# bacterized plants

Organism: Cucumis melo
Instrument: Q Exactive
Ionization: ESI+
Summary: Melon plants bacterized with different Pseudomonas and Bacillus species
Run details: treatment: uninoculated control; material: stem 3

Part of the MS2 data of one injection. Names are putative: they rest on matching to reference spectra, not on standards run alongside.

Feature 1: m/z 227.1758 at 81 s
83.0856; 3 | 100.1121; 100 = C6H14N+ | 209.1650; 32 = C12H21N2O+ loss of H2O | 227.1755; 50 = C12H23N2O2+ (precursor)
Assignment: The ion is C12H23N2O2+.

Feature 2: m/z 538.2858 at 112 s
75.0277; 3 | 85.0287; 3 | 90.8745; 3 | 105.0699; 15 = C8H9+ | 119.0854; 40 = C9H11+ | 123.1164; 7 = C9H15+ | 135.0806; 4 | 145.1008; 4 = C11H13+ | 147.1168; 100 = C11H15+ | 165.1274; 17 = C11H17O+ | 173.1326; 30 = C13H17+ | 191.1430; 79 = C13H19O+ | 209.1539; 16 = C13H21O2+ | 276.3306; 4 | 460.0677; 4
Assignment: Likely formula C24H40O12 ([M+NH4]+, ion C24H44NO12+).

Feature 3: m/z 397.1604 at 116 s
77.9750; 5 | 84.0809; 12 = C5H10N+ | 115.1208; 5 | 130.0862; 36 = C6H12NO2+ | 136.0390; 8 = C7H6NO2+ | 148.0396; 39 = C8H6NO2+ | 178.0502; 29 = C9H8NO3+ | 204.0656; 23 = C11H10NO3+ | 214.0502; 100 = C12H8NO3+ | 232.0604; 81 = C12H10NO4+ | 250.0713; 73 = C12H12NO5+ | 252.0866; 12 = C12H14NO5+ | 333.1440; 12 = C17H21N2O5+ loss of CH2O2 + H2O | 335.1584; 9 | 379.1498; 83 = C18H23N2O7+ loss of H2O | 380.1589; 31 = C18H24N2O7+•
Assignment: Formula C18H24N2O8 ([M+H]+), rings plus double bonds: 8. No structure assigned.

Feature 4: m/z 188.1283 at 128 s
79.0543; 8 = C6H7+ | 81.0701; 3 | 83.0857; 12 = C6H11+ | 93.0699; 4 | 97.1012; 26 = C7H13+ loss of C2H5NO3 | 100.1121; 2 | 107.0855; 30 = C8H11+ loss of CH7NO3 | 111.0805; 4 | 124.1122; 12 = C8H14N+ loss of CH2O2 + H2O | 125.0961; 36 = C8H13O+ loss of CH5NO2 | 135.0804; 22 = C9H11O+ loss of 2 H2O + NH3 | 142.1226; 16 = C8H16NO+ loss of CH2O2 | 152.1071; 10 = C9H14NO+ loss of 2 H2O | 153.0911; 18 = C9H13O2+ loss of H2O + NH3 | 170.1176; 100 = C9H16NO2+ loss of H2O | 171.1016; 3 | 188.1263; 16 = C9H18NO3+ (precursor)
Assignment: Likely formula C9H17NO3 ([M+H]+, ion C9H18NO3+). Class: Fatty Acyls.
Candidates for C9H17NO3 [M+H]+, with the chance of each: 9-amino-9-oxononanoic acid, NC(=O)CCCCCCCC(=O)O, p=33% | 8-amino-7-oxononanoic acid, CC(N)C(=O)CCCCCC(=O)O, p=7% | 8-amino-2-methyl-8-oxooctanoic acid, CC(CCCCCC(N)=O)C(=O)O, p=5% | other, p=55%

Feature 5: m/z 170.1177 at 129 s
79.0545; 34 = C6H7+ loss of C3H9NO2 | 81.0701; 11 = C6H9+ loss of C3H7NO2 | 83.0857; 65 = C6H11+ loss of C3H5NO2 | 86.0602; 13 = C4H8NO+ loss of C5H8O | 93.0700; 17 = C7H9+ loss of C2H7NO2 | 97.1012; 100 = C7H13+ loss of C2H3NO2 | 100.0756; 6 = C5H10NO+ loss of C4H6O | 100.1120; 12 = C6H14N+ loss of C3H2O2 | 107.0855; 83 = C8H11+ loss of CH5NO2 | 109.1013; 9 = C8H13+ loss of CH3NO2 | 124.1121; 40 = C8H14N+ loss of CH2O2 | 125.0961; 79 = C8H13O+ loss of CH3NO | 128.9507; 8 | 135.0803; 41 = C9H11O+ loss of H2O + NH3 | 142.1228; 25 = C8H16NO+ loss of CO | 152.1071; 9 = C9H14NO+ loss of H2O | 153.0911; 16 = C9H13O2+ loss of NH3 | 170.1176; 63 = C9H16NO2+ (precursor)
Assignment: The ion is C9H16NO2+. May be an in-source fragment of 4.

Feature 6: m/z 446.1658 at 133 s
85.0286; 38 = C4H5O2+ | 97.0284; 15 = C5H5O2+ | 115.0388; 12 = C5H7O3+ | 120.0444; 100 = C7H6NO+ | 127.0392; 7 = C6H7O3+ | 132.1017; 4 = C6H14NO2+ | 134.0601; 6 = C8H8NO+ | 137.0237; 8 = C7H5O3+ | 143.1176; 5 | 152.0706; 74 = C8H10NO2+ | 162.0552; 16 = C9H8NO2+ | 194.0814; 13 = C10H12NO3+ | 198.0555; 21 = C12H8NO2+ | 230.0814; 8 = C13H12NO3+ | 249.1490; 5 = C15H21O3+ | 278.1021; 42 = C14H16NO5+ | 296.1128; 6 = C14H18NO6+ | 314.1242; 4
Assignment: The ion is C19H28NO11+. Class: Benzene and substituted derivatives.

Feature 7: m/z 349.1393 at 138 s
148.0394; 5 = C8H6NO2+ | 174.0551; 18 = C10H8NO2+ | 202.0499; 37 = C11H8NO3+ | 220.0606; 100 = C11H10NO4+ | 238.0713; 7 = C11H12NO5+ | 349.1384; 19 = C17H21N2O6+ (precursor)
Assignment: Likely formula C17H20N2O6 ([M+H]+, ion C17H21N2O6+).

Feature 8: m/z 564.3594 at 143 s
87.0440; 18 = C4H7O2+ | 89.0597; 100 = C4H9O2+ | 133.0858; 72 = C6H13O3+ | 143.8212; 2 | 177.1123; 17 = C8H17O4+ | 221.1398; 2 | 343.6583; 3 | 547.3359; 3
Assignment: [M+NH4]+ of C24H50O13. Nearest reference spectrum dodecaethylene glycol, OCCOCCOCCOCCOCCOCCOCCOCCOCCOCCOCCOCCO; the fit is partial, so an isomer is as likely. Class: Organic oxygen compounds > Organooxygen compounds.

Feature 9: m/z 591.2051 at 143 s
100.0908; 2 | 161.8682; 2 | 185.0419; 3 = C6H10NaO5+ | 201.0372; 9 = C6H10NaO6+ | 203.0529; 26 = C6H12NaO6+ | 232.0708; 17 = C11H13NaO4+• | 233.0790; 4 = C11H14NaO4+ | 367.8348; 2 | 381.1292; 4 | 405.3743; 3 | 470.0187; 3 | 591.2048; 100 = C27H36NaO13+ (precursor)
Assignment: Likely formula C27H36O13 ([M+Na]+, ion C27H36NaO13+).
Candidates for C27H36O13 [M+Na]+, with the chance of each: Guaiacylglycerol beta-sinapyl ether 7-O-glucoside, COc1cc(C(OC2OC(CO)C(O)C(O)C2O)C(CO)Oc2c(OC)cc(C=CCO)cc2OC)ccc1O, p=46% | COc1cc(C=CCO)ccc1OC(CO)C(OC1OC(CO)C(O)C(O)C1O)c1cc(OC)c(O)c(OC)c1, p=13% | Citrusin B, COc1cc(C(O)C(CO)Oc2c(OC)cc(C=CCO)cc2OC)ccc1OC1OC(CO)C(O)C(O)C1O, p=6% | other, p=35%

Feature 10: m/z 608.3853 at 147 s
87.0441; 11 = C4H7O2+ | 89.0597; 100 = C4H9O2+ | 92.9993; 2 | 131.0701; 2 | 133.0859; 60 = C6H13O3+ | 177.1120; 17 = C8H17O4+ | 212.1676; 2 | 221.1394; 3 | 441.7490; 3 | 591.3603; 3
Assignment: HO-PEG13-OH, OCCOCCOCCOCCOCCOCCOCCOCCOCCOCCOCCOCCOCCO; C26H54O14, [M+NH4]+. No standard was run.
Candidates for C26H54O14 [M+NH4]+, with the chance of each: HO-PEG13-OH, OCCOCCOCCOCCOCCOCCOCCOCCOCCOCCOCCOCCOCCO, p=97% | other, p=3%

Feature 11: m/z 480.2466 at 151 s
81.0705; 7 = C6H9+ | 85.0284; 8 = C4H5O2+ | 87.0443; 6 = C4H7O2+ | 91.0546; 6 = C7H7+ | 97.0649; 65 = C6H9O+ | 107.0856; 48 = C8H11+ | 109.1011; 40 = C8H13+ | 115.0390; 11 = C5H7O3+ | 123.1168; 12 = C9H15+ | 131.9218; 5 | 133.0497; 10 = C5H9O4+ | 133.1011; 8 = C10H13+ | 147.0157; 5 | 151.1120; 100 = C10H15O+ | 161.0972; 8 | 183.0440; 5 = C12H7O2+
Assignment: Likely formula C21H34O11 ([M+NH4]+, ion C21H38NO11+).

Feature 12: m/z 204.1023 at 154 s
84.0809; 100 = C5H10N+ | 95.0845; 7 | 113.1158; 10 | 121.0283; 96 = C7H5O2+ loss of C5H9N | 133.1762; 8
Assignment: The ion is C12H14NO2+.
Candidates for C12H13NO2 [M+H]+, with the chance of each: 4-hydroxy-N-pent-4-ynylbenzamide, C#CCCCNC(=O)c1ccc(O)cc1, p=10% | 2-hydroxy-N-pent-4-ynylbenzamide, C#CCCCNC(=O)c1ccccc1O, p=10% | other, p=80%

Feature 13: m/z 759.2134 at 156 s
163.0390; 2 | 165.0548; 100 = C9H9O3+ | 183.0653; 3 | 271.0602; 4 = C15H11O5+ | 283.0602; 32 = C16H11O5+ | 309.0994; 4 | 313.0704; 55 = C17H13O6+ | 327.1074; 3 | 329.0659; 3 | 337.0692; 21 | 349.0704; 4 | 361.0695; 3 | 367.0816; 11 = C20H15O7+ | 379.0807; 9 = C21H15O7+ | 397.0932; 7 = C21H17O8+ | 415.1029; 11 = C21H19O9+ | 433.1123; 12 = C21H21O10+
Assignment: Likely formula C36H38O18 ([M+H]+, ion C36H39O18+).

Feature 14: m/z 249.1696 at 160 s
79.0543; 6 = C6H7+ | 81.0701; 27 = C6H9+ | 83.0495; 8 = C5H7O+ | 93.0699; 33 = C7H9+ | 95.0855; 27 = C7H11+ | 97.0649; 21 = C6H9O+ | 97.1012; 17 = C7H13+ | 111.1170; 14 = C8H15+ | 121.1010; 57 = C9H13+ | 139.1118; 100 = C9H15O+ | 157.1227; 34 = C9H17O2+ loss of C3H8O3 | 231.1596; 89 = C12H23O4+ loss of H2O
Assignment: Likely formula C12H24O5 ([M+H]+, ion C12H25O5+). Class: Fatty Acyls.

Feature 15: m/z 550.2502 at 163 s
75.0443; 5 = C3H7O2+ | 83.0492; 24 = C5H7O+ | 85.0285; 100 = C4H5O2+ | 99.0439; 21 = C5H7O2+ | 111.0442; 14 = C6H7O2+ | 119.0853; 6 = C9H11+ | 129.0547; 55 = C6H9O3+ | 133.1012; 6 = C10H13+ | 140.0686; 4 | 147.0656; 7 = C6H11O4+ | 147.0799; 6 = C10H11O+ | 161.0960; 42 = C11H13O+ | 189.0909; 23 = C12H13O2+ | 207.0654; 15 = C11H11O4+ | 207.1018; 77 = C12H15O3+ | 225.1123; 14 = C12H17O4+ | 335.1505; 4 | 353.1597; 20 = C18H25O7+
Assignment: Likely formula C24H36O13 ([M+NH4]+, ion C24H40NO13+).

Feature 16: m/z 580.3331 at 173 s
81.0701; 44 = C6H9+ | 85.0650; 9 = C5H9O+ | 93.0701; 60 = C7H9+ | 95.0857; 57 = C7H11+ | 105.0699; 46 = C8H9+ | 107.0857; 45 = C8H11+ | 109.1013; 100 = C8H13+ | 119.0855; 32 = C9H11+ | 121.1009; 29 = C9H13+ | 123.1167; 17 = C9H15+ | 133.1016; 29 = C10H13+ | 135.1165; 43 = C10H15+ | 147.1167; 78 = C11H15+ | 161.1326; 23 = C12H17+ | 163.0392; 9 = C9H7O3+ | 177.0550; 39 = C10H9O3+ | 178.0580; 18 | 203.1796; 84 = C15H23+
Assignment: Likely formula C27H46O12 ([M+NH4]+, ion C27H50NO12+). Class: Prenol lipids.

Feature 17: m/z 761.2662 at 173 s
93.0700; 30 = C7H9+ | 121.1011; 47 = C9H13+ | 149.0959; 9 = C10H13O+ | 167.1069; 4 = C10H15O2+ | 271.0595; 5 = C15H11O5+ | 283.0602; 54 = C16H11O5+ | 295.0606; 11 = C17H11O5+ | 309.0762; 10 = C18H13O5+ | 313.0703; 100 = C17H13O6+ | 323.0919; 4 | 337.0702; 48 = C19H13O6+ | 349.0715; 4 = C20H13O6+ | 361.0714; 9 = C21H13O6+ | 367.0815; 24 = C20H15O7+ | 379.0820; 24 = C21H15O7+ | 397.0903; 15 | 415.1032; 28 = C21H19O9+ | 433.1135; 36 = C21H21O10+
Assignment: Likely formula C37H44O17 ([M+H]+, ion C37H45O17+). Class: Flavonoids.

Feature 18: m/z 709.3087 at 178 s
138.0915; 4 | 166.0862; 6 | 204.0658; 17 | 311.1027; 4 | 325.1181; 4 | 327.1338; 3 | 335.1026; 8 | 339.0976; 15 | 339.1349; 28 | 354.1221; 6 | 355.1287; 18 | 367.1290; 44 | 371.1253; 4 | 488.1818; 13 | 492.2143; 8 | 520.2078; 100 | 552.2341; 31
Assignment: Unassigned.

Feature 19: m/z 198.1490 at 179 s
79.0543; 15 = C6H7+ | 81.0701; 17 = C6H9+ | 91.0542; 31 = C7H7+ | 93.0699; 22 = C7H9+ | 95.0857; 15 = C7H11+ | 97.0648; 20 = C6H9O+ | 100.0757; 13 = C5H10NO+ loss of C6H10O | 107.0855; 32 = C8H11+ loss of C3H9NO2 | 111.0806; 13 = C7H11O+ loss of C4H9NO | 111.1168; 12 = C8H15+ loss of C3H5NO2 | 114.0915; 9 = C6H12NO+ loss of C5H8O | 135.1167; 82 = C10H15+ loss of CH5NO2 | 152.1434; 80 = C10H18N+ loss of CH2O2 | 153.1274; 33 = C10H17O+ loss of CH3NO | 163.1116; 10 = C11H15O+ loss of H2O + NH3 | 170.1539; 16 = C10H20NO+ loss of CO | 180.1381; 12 = C11H18NO+ loss of H2O | 198.1487; 100 = C11H20NO2+ (precursor)
Assignment: The ion is C11H20NO2+.

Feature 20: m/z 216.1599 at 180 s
79.0545; 3 | 81.0700; 4 | 93.0698; 6 = C7H9+ | 95.0855; 4 | 97.0648; 7 = C6H9O+ | 100.0757; 3 | 107.0856; 8 = C8H11+ | 111.1169; 4 | 121.1011; 3 | 135.1168; 26 = C10H15+ loss of CH7NO3 | 152.1434; 25 = C10H18N+ loss of CH2O2 + H2O | 153.1273; 15 = C10H17O+ loss of CH5NO2 | 163.1122; 5 = C11H15O+ loss of 2 H2O + NH3 | 170.1539; 8 = C10H20NO+ loss of CH2O2 | 180.1381; 8 = C11H18NO+ loss of 2 H2O | 181.1227; 4 | 198.1488; 100 = C11H20NO2+ loss of H2O | 199.1335; 3
Assignment: Likely formula C11H21NO3 ([M+H]+, ion C11H22NO3+).
Candidates for C11H21NO3 [M+H]+, with the chance of each: 11-amino-11-oxoundecanoic acid, NC(=O)CCCCCCCCCC(=O)O (in silico), p=19% | 11-amino-2-oxoundecanoic acid, NCCCCCCCCCC(=O)C(=O)O, p=3% | other, p=78%

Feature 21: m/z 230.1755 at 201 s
81.0700; 6 = C6H9+ | 83.0857; 9 = C6H11+ | 93.0699; 7 = C7H9+ | 95.0856; 4 | 97.0649; 3 | 107.0855; 6 = C8H11+ | 111.0805; 4 = C7H11O+ | 121.1013; 6 = C9H13+ | 149.1326; 24 = C11H17+ loss of CH7NO3 | 159.1169; 4 | 166.1591; 30 = C11H20N+ loss of CH2O2 + H2O | 167.1432; 9 = C11H19O+ loss of CH5NO2 | 177.1274; 4 = C12H17O+ loss of 2 H2O + NH3 | 184.1697; 7 = C11H22NO+ loss of CH2O2 | 194.1539; 7 = C12H20NO+ loss of 2 H2O | 195.1380; 8 = C12H19O2+ loss of H2O + NH3 | 212.1646; 100 = C12H22NO2+ loss of H2O | 213.1486; 3
Assignment: Likely formula C12H23NO3 ([M+H]+, ion C12H24NO3+). Class: Fatty Acyls.
Candidates for C12H23NO3 [M+H]+, with the chance of each: 12-amino-12-oxododecanoic acid, NC(=O)CCCCCCCCCCC(=O)O (in silico), p=21% | other, p=79%

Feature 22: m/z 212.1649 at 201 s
79.0544; 7 = C6H7+ | 81.0700; 26 = C6H9+ | 83.0857; 33 = C6H11+ | 93.0700; 26 = C7H9+ | 95.0856; 11 = C7H11+ | 97.0649; 12 = C6H9O+ | 100.0758; 8 = C5H10NO+ | 107.0855; 20 = C8H11+ | 109.1013; 11 = C8H13+ | 111.0805; 11 = C7H11O+ | 121.1012; 16 = C9H13+ loss of C3H9NO2 | 149.1326; 62 = C11H17+ loss of CH5NO2 | 159.1171; 11 = C12H15+ loss of 2 H2O + NH3 | 166.1591; 87 = C11H20N+ loss of CH2O2 | 167.1432; 23 = C11H19O+ loss of CH3NO | 184.1697; 14 = C11H22NO+ loss of CO | 194.1539; 9 = C12H20NO+ loss of H2O | 212.1646; 100 = C12H22NO2+ (precursor)
Assignment: The ion is C12H22NO2+. Possibly an in-source product of 21.

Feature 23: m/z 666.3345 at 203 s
81.0701; 23 = C6H9+ | 85.0286; 77 = C4H5O2+ | 87.0077; 22 = C3H3O3+ | 93.0698; 23 = C7H9+ | 95.0855; 51 = C7H11+ | 97.0285; 44 = C5H5O2+ | 105.0185; 80 = C3H5O4+ | 105.0699; 40 = C8H9+ | 107.0857; 42 = C8H11+ | 109.0285; 32 = C6H5O2+ | 109.1012; 69 = C8H13+ | 119.0856; 33 = C9H11+ | 127.0390; 88 = C6H7O3+ | 133.1015; 19 = C10H13+ | 145.0495; 35 = C6H9O4+ | 147.1169; 67 = C11H15+ | 203.1797; 100 = C15H23+ | 231.0505; 36 = C9H11O7+
Assignment: Likely formula C30H48O15 ([M+NH4]+, ion C30H52NO15+).

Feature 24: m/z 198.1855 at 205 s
81.0701; 14 = C6H9+ | 83.0857; 34 = C6H11+ | 91.0543; 100 = C7H7+ | 93.0699; 5 = C7H9+ | 95.0857; 7 = C7H11+ | 97.0649; 4 = C6H9O+ | 97.1014; 27 = C7H13+ | 100.0760; 7 = C5H10NO+ loss of C7H14 | 107.0857; 15 = C8H11+ loss of C4H13NO | 111.0805; 8 = C7H11O+ loss of C5H13N | 114.0915; 15 = C6H12NO+ loss of C6H12 | 121.1016; 7 = C9H13+ loss of C3H11NO | 128.1075; 4 = C7H14NO+ loss of C5H10 | 139.1121; 3 | 163.1482; 42 = C12H19+ loss of H2O + NH3 | 181.1013; 6 | 181.1589; 17 = C12H21O+ loss of NH3 | 198.1853; 64 = C12H24NO+ (precursor)
Assignment: The ion is C12H24NO+. Class: Fatty Acyls.

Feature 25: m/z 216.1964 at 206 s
81.0701; 32 = C6H9+ | 83.0857; 44 = C6H11+ | 93.0700; 14 = C7H9+ | 95.0856; 21 = C7H11+ | 97.0649; 14 = C6H9O+ | 97.1013; 39 = C7H13+ | 107.0856; 33 = C8H11+ | 109.1012; 9 = C8H13+ | 111.0805; 16 = C7H11O+ | 114.0915; 7 = C6H12NO+ | 121.1012; 26 = C9H13+ loss of C3H13NO2 | 123.1169; 8 = C9H15+ loss of C3H11NO2 | 125.0961; 14 | 135.1169; 10 = C10H15+ loss of C2H11NO2 | 163.1483; 100 = C12H19+ loss of 2 H2O + NH3 | 181.1588; 52 = C12H21O+ loss of H2O + NH3 | 198.1853; 23 = C12H24NO+ loss of H2O | 216.1962; 9 = C12H26NO2+ (precursor)
Assignment: The ion is C12H26NO2+.

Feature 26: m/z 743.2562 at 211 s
93.0700; 18 = C7H9+ | 121.1010; 15 = C9H13+ | 131.0856; 8 = C10H11+ | 149.0963; 16 = C10H13O+ | 271.0608; 6 = C15H11O5+ | 283.0598; 50 = C16H11O5+ | 295.0594; 9 = C17H11O5+ | 309.0752; 9 = C18H13O5+ | 313.0701; 100 = C17H13O6+ | 323.0919; 7 = C19H15O5+ | 337.0708; 40 = C19H13O6+ | 349.0729; 6 | 361.0706; 6 = C21H13O6+ | 367.0808; 22 = C20H15O7+ | 379.0817; 15 = C21H15O7+ | 397.0918; 17 = C21H17O8+ | 415.1031; 23 = C21H19O9+ | 433.1140; 21 = C21H21O10+
Assignment: Likely formula C37H42O16 ([M+H]+, ion C37H43O16+).

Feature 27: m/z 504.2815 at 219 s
81.0702; 41 = C6H9+ | 85.0286; 51 = C4H5O2+ | 93.0699; 34 = C7H9+ | 95.0856; 56 = C7H11+ | 97.0285; 31 = C5H5O2+ | 105.0188; 23 = C3H5O4+ | 105.0701; 40 = C8H9+ | 107.0856; 56 = C8H11+ | 109.0286; 33 = C6H5O2+ | 109.1013; 57 = C8H13+ | 119.0856; 33 = C9H11+ | 127.0390; 46 = C6H7O3+ | 133.1013; 29 = C10H13+ | 135.1170; 27 = C10H15+ | 147.1166; 58 = C11H15+ | 159.0291; 21 = C6H7O5+ | 161.1326; 21 = C12H17+ | 203.1797; 100 = C15H23+
Assignment: Likely formula C24H38O10 ([M+NH4]+, ion C24H42NO10+). Class: Prenol lipids.

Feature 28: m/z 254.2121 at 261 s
81.0702; 14 = C6H9+ | 83.0860; 10 = C6H11+ | 93.0700; 8 = C7H9+ | 95.0856; 24 = C7H11+ | 97.1013; 8 = C7H13+ | 109.1014; 19 = C8H13+ | 121.1015; 12 = C9H13+ | 124.1121; 6 = C8H14N+ | 135.1168; 9 = C10H15+ | 138.1279; 10 = C9H16N+ | 152.1438; 13 = C10H18N+ | 166.1592; 7 = C11H20N+ loss of C4H8O2 | 191.1795; 10 = C14H23+ loss of CH5NO2 | 208.2063; 35 = C14H26N+ loss of CH2O2 | 209.1899; 6 = C14H25O+ loss of CH3NO | 218.1909; 7 = C15H24N+ loss of 2 H2O | 236.2014; 9 = C15H26NO+ loss of H2O | 254.2117; 100 = C15H28NO2+ (precursor)
Assignment: The ion is C15H28NO2+.

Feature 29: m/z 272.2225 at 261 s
81.0701; 8 = C6H9+ | 83.0859; 5 = C6H11+ | 95.0856; 11 = C7H11+ | 97.1013; 5 = C7H13+ | 109.1013; 11 = C8H13+ | 121.1012; 7 = C9H13+ | 124.1120; 4 = C8H14N+ | 135.1168; 9 = C10H15+ | 138.1278; 7 = C9H16N+ | 149.1327; 4 = C11H17+ | 152.1436; 6 = C10H18N+ | 191.1799; 10 = C14H23+ loss of CH7NO3 | 195.1383; 6 = C12H19O2+ loss of C3H11NO | 208.2063; 22 = C14H26N+ loss of CH2O2 + H2O | 209.1896; 4 = C14H25O+ loss of CH5NO2 | 226.2167; 7 = C14H28NO+ loss of CH2O2 | 236.2008; 8 = C15H26NO+ loss of 2 H2O | 254.2117; 100 = C15H28NO2+ loss of H2O
Assignment: Likely formula C15H29NO3 ([M+H]+, ion C15H30NO3+).
Candidates for C15H29NO3 [M+H]+, with the chance of each: 15-amino-15-oxopentadecanoic acid, NC(=O)CCCCCCCCCCCCCC(=O)O (in silico), p=16% | other, p=84%
